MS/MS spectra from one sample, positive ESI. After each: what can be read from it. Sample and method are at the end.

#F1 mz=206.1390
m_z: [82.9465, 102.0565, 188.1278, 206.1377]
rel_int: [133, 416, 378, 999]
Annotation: Ion C9H20NO4+, likely [M+H]+ of C9H19NO4; structure open. Eluted at 6.6 min.
Fragment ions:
m/z 102.0565 C4H8NO2+ loss of C5H12O2
m/z 188.1278 C9H18NO3+ loss of H2O
m/z 206.1377 C9H20NO4+ (precursor)
Ranked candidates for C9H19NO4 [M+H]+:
Dexpanthenol, CC(C)(CO)C(O)C(=O)NCCCO 26%
other 74%

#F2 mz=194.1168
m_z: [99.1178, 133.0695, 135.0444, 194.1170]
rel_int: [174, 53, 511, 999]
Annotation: The ion is C11H16NO2+. Eluted at 7.9 min.
Fragment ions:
m/z 135.0444 C8H7O2+ loss of C3H9N
m/z 194.1170 C11H16NO2+ (precursor)

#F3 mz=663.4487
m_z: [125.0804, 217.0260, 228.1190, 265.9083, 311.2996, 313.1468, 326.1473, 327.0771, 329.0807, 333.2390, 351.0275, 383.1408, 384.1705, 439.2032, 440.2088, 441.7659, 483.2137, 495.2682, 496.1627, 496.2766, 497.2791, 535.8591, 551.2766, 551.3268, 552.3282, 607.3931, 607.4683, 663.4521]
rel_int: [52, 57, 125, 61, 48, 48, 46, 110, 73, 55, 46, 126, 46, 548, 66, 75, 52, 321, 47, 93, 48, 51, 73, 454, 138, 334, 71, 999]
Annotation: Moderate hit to Tris(2,4-di-tert-butylphenyl)phosphate, CC(C)(C)c1ccc(OP(=O)(Oc2ccc(C(C)(C)C)cc2C(C)(C)C)Oc2ccc(C(C)(C)C)cc2C(C)(C)C)c(C(C)(C)C)c1; C42H63O4P as [M+H]+. The formula is firmer than the structure. Eluted at 9.5 min.
Fragment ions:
m/z 383.1408 C22H24O4P+
m/z 439.2032 C26H32O4P+
m/z 495.2682 C30H40O4P+ loss of C12H24
m/z 497.2791 C30H42O4P+ loss of C12H22
m/z 551.3268 C34H48O4P+ loss of C8H16
m/z 607.3931 C38H56O4P+ loss of C4H8
m/z 663.4521 C42H64O4P+ (precursor)

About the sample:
MS platform: maXis
Run details: run type: blank
Project: skin swabs
Keywords: skin swabs, lesions
Accession: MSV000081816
